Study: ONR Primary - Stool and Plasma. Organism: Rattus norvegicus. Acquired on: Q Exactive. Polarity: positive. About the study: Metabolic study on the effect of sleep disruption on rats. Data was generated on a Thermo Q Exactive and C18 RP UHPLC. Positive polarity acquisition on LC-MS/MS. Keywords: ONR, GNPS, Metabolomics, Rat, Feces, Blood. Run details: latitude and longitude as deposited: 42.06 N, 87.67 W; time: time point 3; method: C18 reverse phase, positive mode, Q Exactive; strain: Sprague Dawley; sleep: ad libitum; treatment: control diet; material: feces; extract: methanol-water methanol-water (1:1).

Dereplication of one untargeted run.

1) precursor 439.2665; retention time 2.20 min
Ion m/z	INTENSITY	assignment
439.266	83	C20H35N6O5+ (precursor)
364.236	101	C18H30N5O3+ (loss of C2H5NO2)
326.183	50	C14H24N5O4+
251.150	67	C12H19N4O2+
213.098	1000	C8H13N4O3+
199.181	89	C11H23N2O+
195.088	94	C8H11N4O2+
166.061	55	C7H8N3O2+
138.066	86	C6H8N3O+
110.072	911	C5H8N3+
86.097	494	C5H12N+
-> C20H35N6O5+; most likely C20H34N6O5 as [M+H]+. No structure assigned. Likely class: Polypeptides. Estimated probability 0.99.
Candidates for C20H34N6O5 [M+H]+, with the chance of each: CCC(C)C(N)C(=O)NC(C(=O)NC(Cc1cnc[nH]1)C(=O)NCC(=O)O)C(C)CC (in silico), p=4%; CCC(C)C(NC(=O)C(N)CC(C)C)C(=O)NC(Cc1cnc[nH]1)C(=O)NCC(=O)O (in silico), p=3%; CC(C)CC(N)C(=O)NC(CC(C)C)C(=O)NC(Cc1cnc[nH]1)C(=O)NCC(=O)O (in silico), p=3%; CCC(C)C(N)C(=O)NC(CC(C)C)C(=O)NC(Cc1cnc[nH]1)C(=O)NCC(=O)O (in silico), p=3%; none of these, p=87%

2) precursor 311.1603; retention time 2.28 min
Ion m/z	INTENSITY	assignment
311.161	1000	C15H23N2O5+ (precursor)
293.149	27	C15H21N2O4+ (loss of H2O)
247.944	13
211.108	112	C10H15N2O3+
193.097	125	C10H13N2O2+
129.102	18	C6H13N2O+
122.038	10
120.081	25	C8H10N+
116.071	13	C5H10NO2+
112.040	14	C5H6NO2+
101.060	52	C5H9O2+
98.061	10	C5H8NO+
86.962	10
86.097	33	C5H12N+
84.081	14	C5H10N+
83.050	22	C5H7O+
72.082	11	C4H10N+
55.055	20	C4H7+
-> Best ion formula, uncertain: C15H23N2O5+. Estimated probability 0.68.
Candidates for C15H22N2O5 [M+H]+, with the chance of each: 5-[[3-(4-carboxybutoxy)-2-pyridinyl]amino]pentanoic acid, O=C(O)CCCCNc1ncccc1OCCCCC(=O)O, p=31%; O=C(O)CCCCN(CCCCC(=O)O)c1ncccc1O (in silico), p=3%; none of these, p=66%

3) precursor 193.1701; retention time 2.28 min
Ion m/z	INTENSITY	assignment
193.170	1000	C12H21N2+ (precursor)
135.044	113
133.101	99	C10H13+ (loss of C2H8N2)
123.092	998	C7H11N2+ (loss of C5H10)
71.086	156	C5H11+
-> Best ion formula, uncertain: C12H21N2+. Estimated probability 0.88.

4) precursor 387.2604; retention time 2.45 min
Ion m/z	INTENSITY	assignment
203.139	217	C9H19N2O3+
185.129	271	C9H17N2O2+
157.134	254	C8H17N2O+
86.097	1000	C5H12N+
-> C18H35N4O5+; most likely C18H34N4O5 as [M+H]+. No structure assigned. Likely class: Polypeptides. Estimated probability 0.94.
Candidates for C18H34N4O5 [M+H]+, with the chance of each: CCC(C)C(N)C(=O)NC(C)C(=O)NC(C)C(=O)NC(C(=O)O)C(C)CC, p=5%; CC(C)CC(N)C(=O)NC(C)C(=O)NC(C)C(=O)NC(CC(C)C)C(=O)O (in silico), p=4%; CC(C)CC(NC(=O)C(C)NC(=O)C(CC(C)C)NC(=O)C(C)N)C(=O)O, p=4%; none of these, p=87%

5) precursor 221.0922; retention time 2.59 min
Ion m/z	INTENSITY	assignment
221.093	1000	C11H13N2O3+ (precursor)
196.901	43
175.087	96	C10H11N2O+ (loss of CH2O2)
161.071	599	C9H9N2O+ (loss of C2H4O2)
161.059	100	C10H9O2+ (loss of CH4N2O)
131.054	41
119.939	42
112.040	36	C5H6NO2+
93.056	39
70.066	65	C4H8N+
-> C11H13N2O3+; most likely C11H12N2O3 as [M+H]+. No structure assigned. Estimated probability 0.86.

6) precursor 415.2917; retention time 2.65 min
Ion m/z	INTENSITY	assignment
227.176	414	C12H23N2O2+
215.139	88	C10H19N2O3+
213.159	64	C11H21N2O2+
199.181	442	C11H23N2O+
189.123	373	C8H17N2O3+
185.165	116	C10H21N2O+
133.086	51
89.060	83
86.097	1000	C5H12N+
72.081	498	C4H10N+
70.066	98	C4H8N+
-> C20H39N4O5+; most likely C20H38N4O5 as [M+H]+. No structure assigned. Estimated probability 0.96.

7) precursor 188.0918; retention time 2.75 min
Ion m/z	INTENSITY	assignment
188.092	496	C8H14NO4+ (precursor)
170.082	236	C8H12NO3+ (loss of H2O)
161.096	110
160.076	184
146.081	73	C6H12NO3+ (loss of C2H2O)
146.060	90
143.086	75
129.055	291	C6H9O3+ (loss of C2H5NO)
128.071	1000	C6H10NO2+ (loss of C2H4O2)
118.065	83
111.044	542	C6H7O2+ (loss of C2H7NO2)
110.060	341	C6H8NO+ (loss of C2H6O3)
100.076	127	C5H10NO+ (loss of C3H4O3)
86.097	56	C5H12N+
86.061	118	C4H8NO+
84.045	96	C4H6NO+
83.050	138	C5H7O+
82.066	128	C5H8N+
80.909	45
72.082	51	C4H10N+
70.066	98	C4H8N+
69.034	613	C4H5O+
60.045	131	C2H6NO+
-> Composition C8H14NO4+; not identified further. Estimated probability 1.00.

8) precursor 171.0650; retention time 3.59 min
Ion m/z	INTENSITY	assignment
171.065	256	C8H11O4+ (precursor)
156.093	99
148.977	219
143.086	118
130.967	56
129.070	43
129.055	101	C6H9O3+ (loss of C2H2O)
127.039	43	C6H7O3+ (loss of C2H4O)
125.961	48
111.044	253	C6H7O2+ (loss of C2H4O2)
89.072	60
86.032	44
85.029	1000	C4H5O2+ (loss of C4H6O2)
83.086	45	C6H11+ (loss of C2O4)
83.050	625	C5H7O+ (loss of C3H4O3)
69.071	60	C5H9+
69.034	94	C4H5O+
55.055	161	C4H7+
-> Composition C8H11O4+; not identified further. Estimated probability 1.00.

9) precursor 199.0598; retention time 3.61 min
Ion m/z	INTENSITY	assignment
199.060	1000	C9H11O5+ (precursor)
161.182	37
157.102	60
153.073	37
153.055	46	C8H9O3+ (loss of CH2O2)
143.086	95
129.071	34
127.039	650	C6H7O3+ (loss of C3H4O2)
126.031	668	C6H6O3+•
125.060	188	C7H9O2+ (loss of C2H2O3)
125.024	418	C6H5O3+ (loss of C3H6O2)
109.029	583	C6H5O2+ (loss of C3H6O3)
101.024	37	C4H5O3+ (loss of C5H6O2)
99.045	37	C5H7O2+
91.054	40	C7H7+
86.071	28
81.034	280	C5H5O+
75.015	30
64.086	33
53.039	32	C4H5+
-> C9H11O5+; most likely C9H10O5 as [M+H]+. No structure assigned. Estimated probability 0.94.

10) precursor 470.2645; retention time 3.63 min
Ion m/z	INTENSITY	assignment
470.265	745	C26H36N3O5+ (precursor)
346.183	106
345.181	1000	C19H25N2O4+
345.146	54	C18H21N2O5+
344.173	47
303.170	46
285.161	76	C17H21N2O2+
180.102	94	C10H14NO2+
178.086	70	C10H12NO2+
166.086	271	C9H12NO2+
152.070	50	C8H10NO2+
126.091	187	C7H12NO+
83.086	129	C6H11+
55.055	68	C4H7+
-> Composition C26H36N3O5+; not identified further. May be an in-source fragment. Estimated probability 0.91.

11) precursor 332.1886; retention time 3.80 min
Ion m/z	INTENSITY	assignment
332.189	188	C16H30NO4S+ (precursor)
315.196	187
315.162	378	C16H27O4S+ (loss of NH3)
302.112	96
297.185	158
269.190	112
255.159	857	C14H23O4+ (loss of C2H7NS)
237.148	620	C14H21O3+ (loss of C2H9NOS)
219.138	1000	C14H19O2+
209.153	327	C13H21O2+
201.127	495	C14H17O+
191.143	375	C13H19O+
183.117	180	C14H15+
177.127	123	C12H17O+
173.133	747	C13H17+
159.117	256	C12H15+
157.102	138	C12H13+
149.133	288	C11H17+
147.117	190	C11H15+
145.101	146	C11H13+
139.076	93	C8H11O2+
135.081	196	C9H11O+
133.101	117	C10H13+
131.086	218	C10H11+
121.065	235	C8H9O+
119.086	123	C9H11+
117.070	97	C9H9+
109.102	139	C8H13+
107.086	223	C8H11+
105.070	151	C8H9+
95.086	421	C7H11+
93.070	242	C7H9+
91.055	113	C7H7+
81.071	377	C6H9+
79.055	98	C6H7+
67.055	133	C5H7+
-> Composition C16H30NO4S+; not identified further. Estimated probability 0.90.

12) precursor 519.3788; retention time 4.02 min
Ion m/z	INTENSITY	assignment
519.380	802	C30H51N2O5+ (precursor)
501.371	261	C30H49N2O4+ (loss of H2O)
483.359	181	C30H47N2O3+ (loss of 2 H2O)
375.824	65
337.253	140
319.241	146
309.258	251	C23H33+
271.206	87	C19H27O+
255.211	175	C19H27+
215.180	113	C16H23+
213.164	108	C16H21+
201.165	98	C15H21+
199.148	157	C15H19+
187.149	65	C14H19+
185.133	91	C14H17+
173.133	105	C13H17+
171.117	71	C13H15+
162.081	67
161.134	102	C12H17+
159.117	229	C12H15+
157.100	64
147.115	122
145.102	74	C11H13+
135.117	94	C10H15+
133.102	110	C10H13+
130.086	166	C6H12NO2+
129.102	311	C6H13N2O+
123.118	76	C9H15+
121.102	89	C9H13+
119.086	130	C9H11+
109.102	121	C8H13+
107.086	138	C8H11+
105.071	81	C8H9+
95.086	84	C7H11+
84.081	1000	C5H10N+
81.071	216	C6H9+
-> C30H51N2O5+; most likely C30H50N2O5 as [M+H]+. No structure assigned. Likely class: Steroids and steroid derivatives. Estimated probability 0.86.
Candidates for C30H50N2O5 [M+H]+, with the chance of each: CC(=CCC(=O)NC(CCCCN)C(=O)O)C1CCC2C3C(O)CC4CC(O)CCC4(C)C3CCC12C (in silico), p=11%; CC(C=CC(=O)NC(CCCCN)C(=O)O)C1CCC2C3CC(O)C4CC(O)CCC4(C)C3CCC12C (in silico), p=3%; none of these, p=86%

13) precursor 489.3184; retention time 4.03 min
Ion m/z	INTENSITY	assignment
489.322	1000	C27H46NaO6+ (precursor)
471.314	52
180.103	23
135.118	21	C10H15+
133.101	23	C10H13+
119.086	19	C9H11+
109.102	62	C8H13+
107.086	19	C8H11+
95.086	20	C7H11+
81.071	25	C6H9+
58.038	14
-> C27H46NaO6+; most likely C27H46O6 as [M+Na]+. No structure assigned. Likely class: Steroids and steroid derivatives. Estimated probability 0.94.

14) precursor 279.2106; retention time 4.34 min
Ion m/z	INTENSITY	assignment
279.211	1000	C21H27+ (precursor)
256.151	110
237.164	65	C18H21+ (loss of C3H6)
229.135	86
223.148	88	C17H19+ (loss of C4H8)
219.174	67
209.133	101	C16H17+ (loss of C5H10)
197.134	85
187.795	56
183.118	82	C14H15+ (loss of C7H12)
180.925	52
171.117	87	C13H15+
157.102	63	C12H13+
155.086	68	C12H11+
149.024	81
145.101	97	C11H13+
143.086	61	C11H11+
141.965	64
133.101	66	C10H13+
131.086	75	C10H11+
109.102	124	C8H13+
107.086	103	C8H11+
105.070	61	C8H9+
95.086	191	C7H11+
93.071	71	C7H9+
81.071	187	C6H9+
67.055	77	C5H7+
-> Composition C21H27+; not identified further. Estimated probability 1.00.
Candidates for C21H30O2 [M+H-2H2O]+, with the chance of each: progesterone, CC(=O)C1CCC2C3CCC4=CC(=O)CCC4(C)C3CCC12C, p=20%; C=CC1C=C2CC(O)CCC2(C)C2CCC3(C)C(=O)CCC3C12, p=9%; none of these, p=71%

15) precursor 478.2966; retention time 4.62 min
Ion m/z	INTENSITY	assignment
478.300	521	C27H44NO4S+ (precursor)
414.304	122
376.044	72
369.243	166	C24H33O3+
351.231	260	C24H31O2+
323.239	122	C23H31O+
305.226	175
258.027	80
214.133	65
209.133	144	C16H17+
199.148	79	C15H19+
195.117	119	C15H15+
183.117	59	C14H15+
171.813	57
171.117	72	C13H15+
163.113	74	C11H15O+
159.117	106	C12H15+
147.117	85	C11H15+
133.102	65	C10H13+
124.043	68	C3H10NO2S+
121.101	78	C9H13+
119.086	77	C9H11+
112.053	60
109.102	154	C8H13+
107.086	197	C8H11+
105.070	84	C8H9+
95.086	129	C7H11+
92.053	420	C3H10NS+
75.027	1000	C3H7S+
-> C27H44NO4S+; most likely C27H43NO4S as [M+H]+. No structure assigned. Likely class: Steroids and steroid derivatives. Estimated probability 0.90.
Candidates for C27H43NO4S [M+H]+, with the chance of each: CSCCNC(=O)CCC(C)C1CCC2C3C(=O)CC4CC(O)CCC4(C)C3CC(=O)C12C (in silico), p=19%; none of these, p=81%

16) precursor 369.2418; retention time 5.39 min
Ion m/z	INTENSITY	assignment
354.251	129
353.248	1000
335.238	363
325.253	543
261.185	177	C17H25O2+
243.175	141	C17H23O+
231.175	78	C16H23O+
229.159	187	C16H21O+
225.164	184	C17H21+
215.180	307
213.163	119	C16H21+
211.148	177	C16H19+
199.148	142	C15H19+
197.133	119	C15H17+
185.132	80	C14H17+
183.116	80	C14H15+
175.112	95	C12H15O+
173.133	102	C13H17+
171.117	96	C13H15+
161.133	115	C12H17+
159.117	178	C12H15+
157.101	140	C12H13+
149.096	188	C10H13O+
147.117	180	C11H15+
145.101	151	C11H13+
135.117	90	C10H15+
133.101	182	C10H13+
123.081	173	C8H11O+
121.101	152	C9H13+
119.086	234	C9H11+
109.102	115	C8H13+
107.086	198	C8H11+
105.070	113	C8H9+
95.086	208	C7H11+
93.071	113	C7H9+
81.071	94
-> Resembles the [M+H-2H2O]+ spectrum of 3-Dehydrocholic acid (CC(CCC(=O)O)C1CCC2C3C(O)CC4CC(=O)CCC4(C)C3CC(O)C12C, m/z 371.2581); the precursor differs by -H2. 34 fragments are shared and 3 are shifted. Ion formula C24H33O3+. Treat the relationship as a lead only.

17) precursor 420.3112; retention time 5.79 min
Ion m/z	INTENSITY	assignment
420.313	113	C25H42NO4+ (precursor)
393.659	69
373.273	330
356.269	128
355.263	1000	C24H35O2+ (loss of CH7NO2)
337.252	397
319.241	82
285.221	68
227.177	69
213.161	60
135.117	87	C10H15+
133.102	82	C10H13+
131.086	62	C10H11+
116.073	56
107.086	102	C8H11+
105.070	88	C8H9+
95.086	72	C7H11+
93.070	68	C7H9+
75.103	53
60.888	53
-> Composition C25H42NO4+; not identified further. Estimated probability 1.00.

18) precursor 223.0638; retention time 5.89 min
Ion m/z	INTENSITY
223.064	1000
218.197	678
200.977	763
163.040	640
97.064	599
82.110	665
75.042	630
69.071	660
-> Unassigned.

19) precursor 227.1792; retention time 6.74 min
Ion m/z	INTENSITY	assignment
227.180	1000	C17H23+ (precursor)
225.074	57
185.132	112	C14H17+ (loss of C3H6)
171.118	103	C13H15+ (loss of C4H8)
159.118	107	C12H15+ (loss of C5H8)
157.101	89	C12H13+ (loss of C5H10)
145.101	77	C11H13+ (loss of C6H10)
131.086	132	C10H11+ (loss of C7H12)
101.919	49
95.086	58	C7H11+
93.070	72	C7H9+
90.977	74
71.941	44
-> Composition C17H23+; not identified further. Estimated probability 0.98.
Candidates, with the chance of each: heptadeca-1,7,9,13,15-pentaen-11-yne, C=CCCCCC=CC=CC#CC=CC=CC as [M+H]+, p=21%; C=CCCCCCC=CC(O)C#CC#CCCC as [M+H-H2O]+, p=7%; none of these, p=72%

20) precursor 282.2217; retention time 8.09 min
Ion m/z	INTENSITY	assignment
282.222	1000	C20H28N+ (precursor)
255.072	53
170.792	55
134.097	91	C9H12N+
130.078	51	C10H10+•
109.102	49	C8H13+
107.086	72	C8H11+
97.102	55	C7H13+
95.086	99	C7H11+
83.086	108	C6H11+
81.070	59	C6H9+
71.086	102	C5H11+
57.071	119	C4H9+
-> Composition C20H28N+; not identified further. Estimated probability 0.99.
